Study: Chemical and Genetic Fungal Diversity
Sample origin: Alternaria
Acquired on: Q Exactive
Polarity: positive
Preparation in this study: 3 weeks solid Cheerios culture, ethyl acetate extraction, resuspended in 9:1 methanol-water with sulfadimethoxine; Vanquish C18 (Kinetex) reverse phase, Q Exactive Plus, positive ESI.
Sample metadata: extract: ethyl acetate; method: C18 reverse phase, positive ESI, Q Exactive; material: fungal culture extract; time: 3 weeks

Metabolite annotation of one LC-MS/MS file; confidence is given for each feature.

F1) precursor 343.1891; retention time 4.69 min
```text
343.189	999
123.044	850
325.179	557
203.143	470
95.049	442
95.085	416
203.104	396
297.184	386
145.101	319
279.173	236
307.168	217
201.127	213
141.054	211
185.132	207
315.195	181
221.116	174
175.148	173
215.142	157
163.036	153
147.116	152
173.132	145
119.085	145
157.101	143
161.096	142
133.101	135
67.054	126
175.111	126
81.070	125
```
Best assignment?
Ion formula C21H27O4+; adduct and structure open. (p = 1.00).
Peak formulas, by exact mass: 343.189: C21H27O4+ (precursor); 325.179: C21H25O3+ loss of H2O; 315.195: C20H27O3+ loss of CO; 307.168: C21H23O2+ loss of 2 H2O; 297.184: C20H25O2+ loss of CH2O2; 279.173: C20H23O+ loss of CH2O2 + H2O; 221.116: C13H17O3+ loss of C8H10O; 215.142: C15H19O+ loss of C6H8O3; 203.143: C14H19O+ loss of C7H8O3; 201.127: C14H17O+ loss of C7H10O3; 185.132: C14H17+ loss of C7H10O4; 175.148: C13H19+ loss of C8H8O4; 175.111: C12H15O+ loss of C9H12O3; 173.132: C13H17+ loss of C8H10O4; 161.096: C11H13O+ loss of C10H14O3; 157.101: C12H13+ loss of C9H14O4; 147.116: C11H15+ loss of C10H12O4; 145.101: C11H13+ loss of C10H14O4; 141.054: C7H9O3+; 133.101: C10H13+; 123.044: C7H7O2+; 119.085: C9H11+; 95.085: C7H11+; 95.049: C6H7O+; 81.070: C6H9+; 67.054: C5H7+

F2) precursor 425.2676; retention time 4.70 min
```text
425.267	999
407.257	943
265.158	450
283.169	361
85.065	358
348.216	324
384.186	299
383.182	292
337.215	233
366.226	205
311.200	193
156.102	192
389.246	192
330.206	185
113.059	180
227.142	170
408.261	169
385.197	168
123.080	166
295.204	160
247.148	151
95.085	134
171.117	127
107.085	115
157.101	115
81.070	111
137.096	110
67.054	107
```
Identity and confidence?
Ion formula C27H37O4+; adduct and structure open. (p = 0.93).
Peak formulas, by exact mass: 425.267: C27H37O4+ (precursor); 407.257: C27H35O3+ loss of H2O; 389.246: C27H33O2+ loss of 2 H2O; 337.215: C23H29O2+ loss of C4H8O2; 311.200: C21H27O2+ loss of C6H10O2; 295.204: C21H27O+ loss of C6H10O3; 283.169: C19H23O2+ loss of C8H14O2; 265.158: C19H21O+ loss of C8H16O3; 247.148: C19H19+ loss of C8H18O4; 227.142: C16H19O+ loss of C11H18O3; 171.117: C13H15+; 157.101: C12H13+; 137.096: C9H13O+; 123.080: C8H11O+; 113.059: C6H9O2+; 107.085: C8H11+; 95.085: C7H11+; 85.065: C5H9O+; 81.070: C6H9+; 67.054: C5H7+

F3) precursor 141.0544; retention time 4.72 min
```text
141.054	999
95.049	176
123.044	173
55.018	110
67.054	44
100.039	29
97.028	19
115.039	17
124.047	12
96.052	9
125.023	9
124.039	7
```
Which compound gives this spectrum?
Ion formula C7H9O3+; adduct and structure open. (p = 1.00).
Peak formulas, by exact mass: 141.054: C7H9O3+ (precursor); 125.023: C6H5O3+ loss of CH4; 123.044: C7H7O2+ loss of H2O; 115.039: C5H7O3+ loss of C2H2; 97.028: C5H5O2+ loss of C2H4O; 95.049: C6H7O+ loss of CH2O2; 67.054: C5H7+ loss of C2H2O3; 55.018: C3H3O+ loss of C4H6O2

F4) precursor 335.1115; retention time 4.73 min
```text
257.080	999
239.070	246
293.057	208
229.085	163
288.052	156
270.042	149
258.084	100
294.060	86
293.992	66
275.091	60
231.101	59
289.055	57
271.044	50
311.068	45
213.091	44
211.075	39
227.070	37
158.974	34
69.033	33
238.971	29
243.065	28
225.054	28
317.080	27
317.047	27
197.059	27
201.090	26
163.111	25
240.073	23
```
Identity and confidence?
Ion C17H19O7+, likely [M+H]+ of C17H18O7; structure open. (p = 0.94).
Peak formulas, by exact mass: 275.091: C15H15O5+ loss of C2H4O2; 257.080: C15H13O4+ loss of C2H6O3; 239.070: C15H11O3+ loss of C2H8O4; 231.101: C14H15O3+ loss of C3H4O4; 229.085: C14H13O3+ loss of C3H6O4; 213.091: C14H13O2+ loss of C3H6O5

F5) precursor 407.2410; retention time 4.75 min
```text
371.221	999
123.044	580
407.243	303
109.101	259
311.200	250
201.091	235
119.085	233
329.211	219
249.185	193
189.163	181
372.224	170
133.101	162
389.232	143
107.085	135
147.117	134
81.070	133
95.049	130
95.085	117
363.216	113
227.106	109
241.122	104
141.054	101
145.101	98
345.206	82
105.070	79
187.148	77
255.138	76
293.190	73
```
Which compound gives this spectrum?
Ion C23H35O6+, likely [M+H]+ of C23H34O6; structure open. (p = 0.99).
Peak formulas, by exact mass: 407.243: C23H35O6+ (precursor); 389.232: C23H33O5+ loss of H2O; 371.221: C23H31O4+ loss of 2 H2O; 363.216: C21H31O5+ loss of C2H4O; 345.206: C21H29O4+ loss of C2H6O2; 329.211: C21H29O3+ loss of C2H6O3; 311.200: C21H27O2+ loss of C2H8O4; 293.190: C21H25O+ loss of C2H10O5; 249.185: C16H25O2+ loss of C7H10O4; 201.091: C13H13O2+; 189.163: C14H21+; 187.148: C14H19+; 147.117: C11H15+; 145.101: C11H13+; 141.054: C7H9O3+; 133.101: C10H13+; 123.044: C7H7O2+; 119.085: C9H11+; 109.101: C8H13+; 107.085: C8H11+; 105.070: C8H9+; 95.085: C7H11+; 95.049: C6H7O+; 81.070: C6H9+

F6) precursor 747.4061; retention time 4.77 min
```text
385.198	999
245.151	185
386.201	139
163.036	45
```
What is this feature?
Ion formula C42H60NaO10+; adduct and structure open. Likely class: Naphthopyrans. (p = 0.97).
Peak formulas, by exact mass: 385.198: C21H30NaO5+; 245.151: C14H22NaO2+; 163.036: C7H8NaO3+

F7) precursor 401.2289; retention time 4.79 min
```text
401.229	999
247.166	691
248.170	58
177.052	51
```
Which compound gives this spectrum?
Ion C22H34NaO5+, likely [M+Na]+ of C22H34O5; structure open. Likely class: Prenol lipids. (p = 1.00).
Chance of each structure for C22H34O5 [M+Na]+: Tricycloalternarene 7b, COC1CCC2=C(CC3C(C(C)CCC(O)C(C)(C)O)=CCC3(C)O2)C1=O: 0.09; Tricycloalternarene 7a, COC1CCC(=O)C2=C1OC1(C)CC=C(C(C)CCC(O)C(C)(C)O)C1C2: 0.07; other: 0.84
Peak formulas, by exact mass: 401.229: C22H34NaO5+ (precursor); 247.166: C14H24NaO2+ loss of C8H10O3; 177.052: C8H10NaO3+

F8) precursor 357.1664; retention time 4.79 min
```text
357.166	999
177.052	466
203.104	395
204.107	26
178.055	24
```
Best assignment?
Ion C19H26NaO5+, likely [M+Na]+ of C19H26O5; structure open. (p = 0.92).
Peak formulas, by exact mass: 357.166: C19H26NaO5+ (precursor); 203.104: C11H16NaO2+ loss of C8H10O3; 177.052: C8H10NaO3+ loss of C11H16O2

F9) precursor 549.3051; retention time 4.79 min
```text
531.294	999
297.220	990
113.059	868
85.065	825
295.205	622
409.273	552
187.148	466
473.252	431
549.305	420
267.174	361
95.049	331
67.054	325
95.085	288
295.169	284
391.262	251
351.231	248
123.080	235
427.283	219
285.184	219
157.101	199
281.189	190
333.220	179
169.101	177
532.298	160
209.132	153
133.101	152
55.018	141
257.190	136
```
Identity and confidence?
Ion formula C30H45O9+; adduct and structure open. Likely class: Steroids and steroid derivatives. (p = 0.94).
Peak formulas, by exact mass: 549.305: C30H45O9+ (precursor); 531.294: C30H43O8+ loss of H2O; 473.252: C27H37O7+ loss of C3H8O2; 427.283: C27H39O4+ loss of C3H6O5; 409.273: C27H37O3+ loss of C3H8O6; 391.262: C27H35O2+ loss of C3H10O7; 351.231: C24H31O2+ loss of C6H14O7; 297.220: C21H29O+; 295.205: C21H27O+; 295.169: C20H23O2+; 285.184: C19H25O2+; 281.189: C20H25O+; 267.174: C19H23O+; 257.190: C18H25O+; 209.132: C16H17+; 187.148: C14H19+; 169.101: C13H13+; 157.101: C12H13+; 133.101: C10H13+; 123.080: C8H11O+; 113.059: C6H9O2+; 95.085: C7H11+; 95.049: C6H7O+; 85.065: C5H9O+; 67.054: C5H7+; 55.018: C3H3O+

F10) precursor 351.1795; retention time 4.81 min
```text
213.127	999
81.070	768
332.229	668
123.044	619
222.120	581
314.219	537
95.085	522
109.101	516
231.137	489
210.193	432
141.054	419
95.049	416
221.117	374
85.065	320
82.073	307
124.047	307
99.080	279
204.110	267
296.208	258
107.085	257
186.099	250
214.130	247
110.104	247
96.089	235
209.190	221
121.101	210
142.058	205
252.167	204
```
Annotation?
Ion C19H27O6+, likely [M+H]+ of C19H26O6; structure open. (p = 0.96).
Peak formulas, by exact mass: 231.137: C15H19O2+ loss of C4H8O4; 221.117: C13H17O3+ loss of C6H10O3; 213.127: C15H17O+ loss of C4H10O5; 141.054: C7H9O3+; 123.044: C7H7O2+; 121.101: C9H13+; 109.101: C8H13+; 107.085: C8H11+; 99.080: C6H11O+; 95.085: C7H11+; 95.049: C6H7O+; 85.065: C5H9O+; 81.070: C6H9+

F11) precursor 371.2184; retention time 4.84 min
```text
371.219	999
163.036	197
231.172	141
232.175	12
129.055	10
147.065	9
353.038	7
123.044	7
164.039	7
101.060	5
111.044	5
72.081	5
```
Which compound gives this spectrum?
Ion C21H32NaO4+, likely [M+Na]+ of C21H32O4; structure open. (p = 0.91).
Chance of each structure for C21H32O4 [M+Na]+: ACTG toxin B, CC(C)=CCC=C(C)C1CCC(C)(O)C1CC1=C(O)CCC(O)C1=O: 0.04; CC(C)=CCCC(C)C1(O)CCC2(C)OC3=C(CC21)C(=O)C(O)CC3: 0.04; Tricycloalternarene I, CC(C)=CCCC(C)(O)C1CCC2(C)OC3=C(CC12)C(=O)C(O)CC3: 0.04; other: 0.88
Peak formulas, by exact mass: 371.219: C21H32NaO4+ (precursor); 231.172: C14H24NaO+ loss of C7H8O3; 163.036: C7H8NaO3+; 147.065: C6H11O4+; 129.055: C6H9O3+

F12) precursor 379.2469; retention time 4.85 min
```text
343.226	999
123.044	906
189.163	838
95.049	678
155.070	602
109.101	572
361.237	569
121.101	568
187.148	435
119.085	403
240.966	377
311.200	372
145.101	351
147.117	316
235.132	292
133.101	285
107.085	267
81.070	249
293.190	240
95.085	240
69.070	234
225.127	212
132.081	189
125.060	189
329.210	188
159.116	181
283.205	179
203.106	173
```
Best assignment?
Ion formula C22H35O5+; adduct and structure open. Likely class: Prenol lipids. (p = 1.00).
Peak formulas, by exact mass: 361.237: C22H33O4+ loss of H2O; 343.226: C22H31O3+ loss of 2 H2O; 329.210: C21H29O3+ loss of CH6O2; 311.200: C21H27O2+ loss of CH8O3; 293.190: C21H25O+ loss of CH10O4; 283.205: C20H27O+ loss of C2H8O4; 235.132: C14H19O3+ loss of C8H16O2; 203.106: C13H15O2+ loss of C9H20O3; 189.163: C14H21+ loss of C8H14O5; 187.148: C14H19+ loss of C8H16O5; 159.116: C12H15+; 155.070: C8H11O3+; 147.117: C11H15+; 145.101: C11H13+; 133.101: C10H13+; 125.060: C7H9O2+; 123.044: C7H7O2+; 121.101: C9H13+; 119.085: C9H11+; 109.101: C8H13+; 107.085: C8H11+; 95.085: C7H11+; 95.049: C6H7O+; 81.070: C6H9+; 69.070: C5H9+
